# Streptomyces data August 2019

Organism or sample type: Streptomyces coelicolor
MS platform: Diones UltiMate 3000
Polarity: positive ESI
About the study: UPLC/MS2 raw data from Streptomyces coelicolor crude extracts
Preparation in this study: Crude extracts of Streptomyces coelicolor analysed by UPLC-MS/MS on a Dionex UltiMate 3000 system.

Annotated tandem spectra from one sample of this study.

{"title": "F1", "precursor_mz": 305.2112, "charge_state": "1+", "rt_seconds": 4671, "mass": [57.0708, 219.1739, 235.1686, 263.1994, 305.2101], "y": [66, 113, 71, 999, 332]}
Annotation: The ion is C19H29O3+. Estimated probability 1.00.
Peaks:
57.0708 C4H9+
219.1739 C15H23O+ loss of C4H6O2
235.1686 C15H23O2+ loss of C4H6O
263.1994 C17H27O2+ loss of C2H2O
305.2101 C19H29O3+ precursor

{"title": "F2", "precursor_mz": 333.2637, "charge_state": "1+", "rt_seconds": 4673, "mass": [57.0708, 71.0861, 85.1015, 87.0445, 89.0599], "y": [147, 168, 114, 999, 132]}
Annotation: Likely formula C18H36O5 ([M+H]+, ion C18H37O5+). Estimated probability 0.98.
Peaks:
57.0708 C4H9+
71.0861 C5H11+
85.1015 C6H13+
87.0445 C4H7O2+

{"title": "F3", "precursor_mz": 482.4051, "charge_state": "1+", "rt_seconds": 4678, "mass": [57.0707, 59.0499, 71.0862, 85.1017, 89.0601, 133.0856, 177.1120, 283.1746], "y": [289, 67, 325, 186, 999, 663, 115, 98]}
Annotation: Likely formula C25H52O7 ([M+NH4]+, ion C25H56NO7+). Likely class: Organooxygen compounds. Estimated probability 0.97.
Peaks:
57.0707 C4H9+
59.0499 C3H7O+
71.0862 C5H11+
85.1017 C6H13+
283.1746 C12H27O7+
Chance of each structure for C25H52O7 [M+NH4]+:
30% CCCCCCCCCCCCCOCCOCCOCCOCCOCCOCCO
11% CC(C)CCCCCCCCCCOCCOCCOCCOCCOCCOCCO
59% none of these

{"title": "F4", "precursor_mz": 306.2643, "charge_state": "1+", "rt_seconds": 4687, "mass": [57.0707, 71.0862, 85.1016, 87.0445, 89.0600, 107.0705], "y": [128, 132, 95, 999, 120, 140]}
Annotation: The ion is C16H36NO4+. Estimated probability 0.96.
Peaks:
57.0707 C4H9+
71.0862 C5H11+
85.1016 C6H13+
87.0445 C4H7O2+
107.0705 C4H11O3+

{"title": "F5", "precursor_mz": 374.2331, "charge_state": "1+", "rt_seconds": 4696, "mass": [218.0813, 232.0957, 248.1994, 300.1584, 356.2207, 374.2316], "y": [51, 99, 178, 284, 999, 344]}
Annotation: Likely formula C22H31NO4 ([M+H]+, ion C22H32NO4+). Estimated probability 0.98.
Peaks:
218.0813 C12H12NO3+
232.0957 C13H14NO3+
248.1994 C16H26NO+
300.1584 C18H22NO3+ loss of C4H10O
356.2207 C22H30NO3+ loss of H2O
374.2316 C22H32NO4+ precursor

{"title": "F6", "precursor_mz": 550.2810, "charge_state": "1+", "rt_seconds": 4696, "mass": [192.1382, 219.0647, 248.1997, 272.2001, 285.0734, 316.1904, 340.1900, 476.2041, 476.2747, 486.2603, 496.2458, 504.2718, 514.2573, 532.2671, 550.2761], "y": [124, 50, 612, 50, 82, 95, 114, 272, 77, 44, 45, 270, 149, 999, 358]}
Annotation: The ion is C32H40NO7+. Likely class: Benzene and substituted derivatives. Estimated probability 0.97.
Peaks:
192.1382 C12H18NO+
219.0647 C12H11O4+
248.1997 C16H26NO+
272.2001 C18H26NO+
316.1904 C19H26NO3+
340.1900 C21H26NO3+
476.2041 C28H30NO6+ loss of C4H10O
496.2458 C32H34NO4+ loss of 3 H2O
504.2718 C31H38NO5+ loss of CH2O2
514.2573 C32H36NO5+ loss of 2 H2O
532.2671 C32H38NO6+ loss of H2O
550.2761 C32H40NO7+ precursor

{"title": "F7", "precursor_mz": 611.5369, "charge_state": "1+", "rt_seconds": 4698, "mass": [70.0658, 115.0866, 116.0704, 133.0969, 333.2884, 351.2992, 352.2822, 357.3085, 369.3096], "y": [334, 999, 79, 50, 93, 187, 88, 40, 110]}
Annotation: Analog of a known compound (CCCCCCCCCCCCCCC(=O)OC(CCCCCCC)CCCCCCC(=O)NC(CCCN)C(=O)O); mass difference +14.0157, +CH2. Formula C36H70N2O5, [M+H]+. Suggests one more CH2 (methylated form or homolog). The scaffold is a hypothesis.
Peaks:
70.0658 C4H8N+
115.0866 C5H11N2O+
116.0704 C5H10NO2+
133.0969 C5H13N2O2+
333.2884 C21H37N2O+
351.2992 C21H39N2O2+
352.2822 C21H38NO3+
357.3085 C20H41N2O3+
369.3096 C21H41N2O3+

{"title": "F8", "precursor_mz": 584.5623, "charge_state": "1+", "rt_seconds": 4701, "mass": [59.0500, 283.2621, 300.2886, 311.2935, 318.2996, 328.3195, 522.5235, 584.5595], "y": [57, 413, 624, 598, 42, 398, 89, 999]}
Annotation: Best ion formula, uncertain: C36H74NO4+. Estimated probability 0.73.
Peaks:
59.0500 C3H7O+
283.2621 C18H35O2+
300.2886 C18H38NO2+
311.2935 C20H39O2+
318.2996 C18H40NO3+
328.3195 C20H42NO2+
522.5235 C34H68NO2+ loss of C2H6O2
584.5595 C36H74NO4+ precursor

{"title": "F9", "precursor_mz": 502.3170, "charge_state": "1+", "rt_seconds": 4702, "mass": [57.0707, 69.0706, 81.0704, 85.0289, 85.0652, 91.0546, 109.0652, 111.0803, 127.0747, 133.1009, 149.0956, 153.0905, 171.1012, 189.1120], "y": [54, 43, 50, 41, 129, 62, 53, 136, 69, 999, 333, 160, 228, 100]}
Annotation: C29H40O6, [M+NH4]+: c1(C2OC(CCC)C3OC(c4ccc(CCC)cc4)OC(C(O)CO)C3O2)ccc(CCC)cc1 or an isomer (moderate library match). Belongs to Benzene and substituted derivatives.
Peaks:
85.0652 C5H9O+
91.0546 C7H7+
109.0652 C7H9O+
133.1009 C10H13+
149.0956 C10H13O+
153.0905 C9H13O2+
171.1012 C9H15O3+
189.1120 C9H17O4+

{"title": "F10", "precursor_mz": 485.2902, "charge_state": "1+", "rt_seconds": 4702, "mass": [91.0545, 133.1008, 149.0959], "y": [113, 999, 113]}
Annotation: [M+H]+ of C29H40O6; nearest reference CCCc1ccc(C2OC(C(O)CO)C3OC(c4ccc(CCC)cc4)OC(CCC)C3O2)cc1, or a close isomer. Class: Benzenoids / Benzene and substituted derivatives.
Peaks:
91.0545 C7H7+
133.1008 C10H13+
149.0959 C10H13O+

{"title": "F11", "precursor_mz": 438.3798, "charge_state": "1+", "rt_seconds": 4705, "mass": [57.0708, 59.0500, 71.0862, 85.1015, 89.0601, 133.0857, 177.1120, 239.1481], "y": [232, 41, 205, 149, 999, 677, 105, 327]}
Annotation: Likely formula C23H48O6 ([M+NH4]+, ion C23H52NO6+). Likely class: Organooxygen compounds. Estimated probability 0.97.
Peaks:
57.0708 C4H9+
59.0500 C3H7O+
71.0862 C5H11+
85.1015 C6H13+
239.1481 C10H23O6+
Chance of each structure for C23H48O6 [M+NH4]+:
30% 2-[2-[2-[2-(2-tridecoxyethoxy)ethoxy]ethoxy]ethoxy]ethanol, CCCCCCCCCCCCCOCCOCCOCCOCCOCCO
70% none of these

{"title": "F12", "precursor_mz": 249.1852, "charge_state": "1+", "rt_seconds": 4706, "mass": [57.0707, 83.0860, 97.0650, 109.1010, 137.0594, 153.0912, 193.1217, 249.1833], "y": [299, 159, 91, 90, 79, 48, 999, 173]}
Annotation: The ion is C16H25O2+. Estimated probability 1.00.
Peaks:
57.0707 C4H9+
83.0860 C6H11+
97.0650 C6H9O+
109.1010 C8H13+
137.0594 C8H9O2+
153.0912 C9H13O2+ loss of C7H12
193.1217 C12H17O2+ loss of C4H8
249.1833 C16H25O2+ precursor

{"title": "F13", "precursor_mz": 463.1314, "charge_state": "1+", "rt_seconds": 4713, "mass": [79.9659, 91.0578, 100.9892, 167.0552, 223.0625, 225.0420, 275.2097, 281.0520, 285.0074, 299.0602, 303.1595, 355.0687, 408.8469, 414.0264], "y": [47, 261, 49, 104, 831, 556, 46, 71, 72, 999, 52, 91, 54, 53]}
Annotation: The ion is C23H22F3N2O3S+. Estimated probability 0.99.
Peaks:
91.0578 C4H11S+
299.0602 C16H13NO3S+•

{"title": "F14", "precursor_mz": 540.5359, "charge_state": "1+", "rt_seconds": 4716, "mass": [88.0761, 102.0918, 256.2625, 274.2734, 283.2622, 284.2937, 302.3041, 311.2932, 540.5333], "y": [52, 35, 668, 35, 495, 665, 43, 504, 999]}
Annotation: The ion is C34H70NO3+. Estimated probability 0.99.
Peaks:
88.0761 C4H10NO+
102.0918 C5H12NO+
256.2625 C16H34NO+
274.2734 C16H36NO2+
283.2622 C18H35O2+
284.2937 C18H38NO+
302.3041 C18H40NO2+
311.2932 C20H39O2+
540.5333 C34H70NO3+ precursor

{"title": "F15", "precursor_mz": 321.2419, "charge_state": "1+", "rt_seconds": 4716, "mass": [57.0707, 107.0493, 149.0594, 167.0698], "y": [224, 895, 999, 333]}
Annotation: Likely formula C20H32O3 ([M+H]+, ion C20H33O3+). Estimated probability 0.99.
Peaks:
57.0707 C4H9+
107.0493 C7H7O+
149.0594 C9H9O2+
167.0698 C9H11O3+

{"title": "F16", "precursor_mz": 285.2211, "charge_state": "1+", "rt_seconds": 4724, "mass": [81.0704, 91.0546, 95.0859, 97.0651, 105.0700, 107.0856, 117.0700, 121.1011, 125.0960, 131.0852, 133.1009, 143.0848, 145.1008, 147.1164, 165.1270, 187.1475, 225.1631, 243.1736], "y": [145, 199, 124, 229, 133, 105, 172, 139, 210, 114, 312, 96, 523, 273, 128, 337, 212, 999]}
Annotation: The ion is C20H29O+. Likely class: Prenol lipids. Estimated probability 0.99.
Peaks:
81.0704 C6H9+
91.0546 C7H7+
95.0859 C7H11+
97.0651 C6H9O+
105.0700 C8H9+
107.0856 C8H11+
117.0700 C9H9+
121.1011 C9H13+
125.0960 C8H13O+
131.0852 C10H11+
133.1009 C10H13+
143.0848 C11H11+
145.1008 C11H13+
147.1164 C11H15+
165.1270 C11H17O+
187.1475 C14H19+ loss of C6H10O
225.1631 C17H21+ loss of C3H8O
243.1736 C17H23O+ loss of C3H6

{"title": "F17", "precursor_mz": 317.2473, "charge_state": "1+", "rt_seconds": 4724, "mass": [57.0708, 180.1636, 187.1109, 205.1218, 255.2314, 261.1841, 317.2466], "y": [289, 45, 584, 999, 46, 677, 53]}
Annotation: The ion is C21H33O2+. Estimated probability 0.95.
Peaks:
187.1109 C13H15O+
205.1218 C13H17O2+
261.1841 C17H25O2+ loss of C4H8
317.2466 C21H33O2+ precursor
Chance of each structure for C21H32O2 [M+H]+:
32% butyl 3-(3,5-ditert-butylphenyl)prop-2-enoate, CCCCOC(=O)C=Cc1cc(C(C)(C)C)cc(C(C)(C)C)c1
68% none of these

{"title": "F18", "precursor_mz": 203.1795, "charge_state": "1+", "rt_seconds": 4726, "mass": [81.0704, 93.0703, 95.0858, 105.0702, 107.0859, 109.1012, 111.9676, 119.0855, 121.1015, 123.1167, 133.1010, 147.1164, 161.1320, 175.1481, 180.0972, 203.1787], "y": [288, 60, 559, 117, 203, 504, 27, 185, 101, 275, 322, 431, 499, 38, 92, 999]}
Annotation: The ion is C15H23+. Estimated probability 1.00.
Peaks:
81.0704 C6H9+
93.0703 C7H9+
95.0858 C7H11+
105.0702 C8H9+ loss of C7H14
107.0859 C8H11+ loss of C7H12
109.1012 C8H13+ loss of C7H10
119.0855 C9H11+ loss of C6H12
121.1015 C9H13+ loss of C6H10
123.1167 C9H15+ loss of C6H8
133.1010 C10H13+ loss of C5H10
147.1164 C11H15+ loss of C4H8
161.1320 C12H17+ loss of C3H6
175.1481 C13H19+ loss of C2H4
203.1787 C15H23+ precursor

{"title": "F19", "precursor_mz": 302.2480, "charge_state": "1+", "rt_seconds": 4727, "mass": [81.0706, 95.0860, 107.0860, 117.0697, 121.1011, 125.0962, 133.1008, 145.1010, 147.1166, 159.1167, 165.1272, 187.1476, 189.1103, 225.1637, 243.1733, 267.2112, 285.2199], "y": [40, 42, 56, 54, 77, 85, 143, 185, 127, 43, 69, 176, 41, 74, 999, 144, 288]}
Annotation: The ion is C20H32NO+. Estimated probability 0.99.
Peaks:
81.0706 C6H9+
95.0860 C7H11+
107.0860 C8H11+
117.0697 C9H9+
121.1011 C9H13+
125.0962 C8H13O+
133.1008 C10H13+
145.1010 C11H13+
147.1166 C11H15+
159.1167 C12H15+
165.1272 C11H17O+
187.1476 C14H19+
225.1637 C17H21+ loss of C3H11NO
243.1733 C17H23O+ loss of C3H9N
267.2112 C20H27+ loss of H2O + NH3
285.2199 C20H29O+ loss of NH3

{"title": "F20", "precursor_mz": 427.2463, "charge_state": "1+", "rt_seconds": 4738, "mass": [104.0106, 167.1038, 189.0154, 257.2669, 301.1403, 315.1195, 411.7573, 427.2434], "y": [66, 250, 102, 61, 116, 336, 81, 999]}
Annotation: Likely formula C24H36O5 ([M+Na]+, ion C24H36NaO5+). Likely class: Benzene and substituted derivatives. Estimated probability 0.95.
Peaks:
167.1038 C8H16NaO2+
189.0154 C8H6NaO4+
301.1403 C16H22NaO4+
315.1195 C16H20NaO5+
427.2434 C24H36NaO5+ precursor
Chance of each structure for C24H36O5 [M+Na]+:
8% CCCCC(CC)COC(=O)c1ccccc1C(=O)OCC(CC)CCC(C)=O (in silico)
5% 2-O-octanoyl 1-O-octyl benzene-1,2-dicarboxylate, CCCCCCCCOC(=O)c1ccccc1C(=O)OC(=O)CCCCCCC
87% none of these

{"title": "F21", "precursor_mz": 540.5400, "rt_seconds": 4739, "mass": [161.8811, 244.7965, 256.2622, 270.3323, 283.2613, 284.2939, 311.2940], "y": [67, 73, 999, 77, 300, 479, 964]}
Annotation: No confident match or formula.

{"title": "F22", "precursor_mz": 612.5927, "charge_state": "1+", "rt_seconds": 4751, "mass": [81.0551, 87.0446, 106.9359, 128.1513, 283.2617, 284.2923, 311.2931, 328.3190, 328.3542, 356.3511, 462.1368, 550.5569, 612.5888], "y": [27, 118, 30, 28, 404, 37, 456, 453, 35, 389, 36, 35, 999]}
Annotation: Precursor ion composition C38H78NO4+; no structure assigned.
Peaks:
87.0446 C4H7O2+
283.2617 C18H35O2+
311.2931 C20H39O2+
328.3190 C20H42NO2+
356.3511 C22H46NO2+
550.5569 C36H72NO2+ loss of C2H6O2
612.5888 C38H78NO4+ precursor

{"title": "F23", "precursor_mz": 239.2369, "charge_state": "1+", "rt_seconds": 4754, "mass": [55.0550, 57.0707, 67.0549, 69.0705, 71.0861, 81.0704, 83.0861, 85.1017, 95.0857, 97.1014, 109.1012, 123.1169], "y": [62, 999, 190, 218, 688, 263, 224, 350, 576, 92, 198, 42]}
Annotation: The ion is C16H31O+. Likely class: Fatty Acyls. Estimated probability 1.00.
Peaks:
55.0550 C4H7+
57.0707 C4H9+
67.0549 C5H7+
69.0705 C5H9+
71.0861 C5H11+
81.0704 C6H9+
83.0861 C6H11+
85.1017 C6H13+
95.0857 C7H11+
97.1014 C7H13+
109.1012 C8H13+
123.1169 C9H15+

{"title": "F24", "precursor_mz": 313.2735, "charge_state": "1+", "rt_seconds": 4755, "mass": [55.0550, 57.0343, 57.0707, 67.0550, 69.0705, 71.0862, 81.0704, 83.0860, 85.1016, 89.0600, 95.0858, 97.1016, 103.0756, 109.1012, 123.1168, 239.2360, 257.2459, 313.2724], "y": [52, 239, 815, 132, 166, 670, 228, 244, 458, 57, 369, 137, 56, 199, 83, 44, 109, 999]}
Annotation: The ion is C19H37O3+. Likely class: Glycerolipids. Estimated probability 1.00.
Peaks:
55.0550 C4H7+
57.0343 C3H5O+
57.0707 C4H9+
67.0550 C5H7+
69.0705 C5H9+
71.0862 C5H11+
81.0704 C6H9+
83.0860 C6H11+
85.1016 C6H13+
95.0858 C7H11+
97.1016 C7H13+
103.0756 C5H11O2+
109.1012 C8H13+
123.1168 C9H15+
239.2360 C16H31O+ loss of C3H6O2
257.2459 C16H33O2+ loss of C3H4O
313.2724 C19H37O3+ precursor

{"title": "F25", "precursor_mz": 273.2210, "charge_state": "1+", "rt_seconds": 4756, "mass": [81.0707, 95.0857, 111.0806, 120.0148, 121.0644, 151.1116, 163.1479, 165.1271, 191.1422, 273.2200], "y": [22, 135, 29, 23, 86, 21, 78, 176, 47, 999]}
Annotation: Likely formula C19H28O ([M+H]+, ion C19H29O+). Estimated probability 0.82.
Peaks:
81.0707 C6H9+
95.0857 C7H11+
111.0806 C7H11O+
121.0644 C8H9O+
151.1116 C10H15O+
163.1479 C12H19+
165.1271 C11H17O+
191.1422 C13H19O+ loss of C6H10
273.2200 C19H29O+ precursor

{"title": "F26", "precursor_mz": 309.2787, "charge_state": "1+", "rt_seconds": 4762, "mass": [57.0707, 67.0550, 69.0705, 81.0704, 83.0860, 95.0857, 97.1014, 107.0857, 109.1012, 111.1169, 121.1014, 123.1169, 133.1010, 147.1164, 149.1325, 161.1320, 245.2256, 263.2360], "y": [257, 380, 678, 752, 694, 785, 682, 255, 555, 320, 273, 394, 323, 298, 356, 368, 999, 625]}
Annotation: Likely formula C20H36O2 ([M+H]+, ion C20H37O2+). Likely class: Fatty Acyls. Estimated probability 0.70.
Peaks:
57.0707 C4H9+
67.0550 C5H7+
69.0705 C5H9+
81.0704 C6H9+
83.0860 C6H11+
95.0857 C7H11+
97.1014 C7H13+
107.0857 C8H11+
109.1012 C8H13+
111.1169 C8H15+
121.1014 C9H13+
123.1169 C9H15+
133.1010 C10H13+
147.1164 C11H15+
149.1325 C11H17+
161.1320 C12H17+
245.2256 C18H29+ loss of C2H8O2
263.2360 C18H31O+ loss of C2H6O

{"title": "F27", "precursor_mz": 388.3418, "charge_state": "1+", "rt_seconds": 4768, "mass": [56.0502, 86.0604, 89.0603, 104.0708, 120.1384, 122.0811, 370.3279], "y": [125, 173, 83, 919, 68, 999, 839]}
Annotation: Likely formula C22H45NO4 ([M+H]+, ion C22H46NO4+). Likely class: Fatty Acyls. Estimated probability 0.98.
Peaks:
56.0502 C3H6N+
86.0604 C4H8NO+
104.0708 C4H10NO2+
122.0811 C4H12NO3+
Chance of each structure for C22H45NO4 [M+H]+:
17% [bis(2-hydroxyethyl)amino] octadecanoate, CCCCCCCCCCCCCCCCCC(=O)ON(CCO)CCO
15% [2-amino-3-hydroxy-2-(hydroxymethyl)propyl] octadecanoate, CCCCCCCCCCCCCCCCCC(=O)OCC(N)(CO)CO
68% none of these

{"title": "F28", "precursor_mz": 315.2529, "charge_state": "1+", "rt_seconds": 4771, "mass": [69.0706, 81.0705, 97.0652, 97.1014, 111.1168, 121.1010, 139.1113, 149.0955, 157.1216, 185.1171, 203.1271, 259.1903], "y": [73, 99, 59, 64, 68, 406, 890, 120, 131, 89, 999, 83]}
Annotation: Level 2: Dibutyl sebacate | C18H34O4 | [M+H]+ | CCCCOC(=O)CCCCCCCCC(=O)OCCCC No standard was run, so an isomer is possible. Belongs to Fatty Acyls.
Peaks:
69.0706 C5H9+
81.0705 C6H9+
97.0652 C6H9O+
97.1014 C7H13+
111.1168 C8H15+
121.1010 C9H13+
139.1113 C9H15O+
149.0955 C10H13O+
157.1216 C9H17O2+ from *CCCCC(=O)OCCCC
185.1171 C10H17O3+
203.1271 C10H19O4+
259.1903 C14H27O4+ from *OC(=O)CCCCCCCCC(=O)OCCCC

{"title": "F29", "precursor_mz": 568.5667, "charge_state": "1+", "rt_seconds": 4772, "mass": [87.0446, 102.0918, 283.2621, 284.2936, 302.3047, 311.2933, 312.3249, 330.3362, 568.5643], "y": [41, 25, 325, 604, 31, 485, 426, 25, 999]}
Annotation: The ion is C36H74NO3+. Likely class: Fatty Acyls. Estimated probability 0.99.
Peaks:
87.0446 C4H7O2+
283.2621 C18H35O2+
284.2936 C18H38NO+
302.3047 C18H40NO2+
311.2933 C20H39O2+
312.3249 C20H42NO+
330.3362 C20H44NO2+
568.5643 C36H74NO3+ precursor
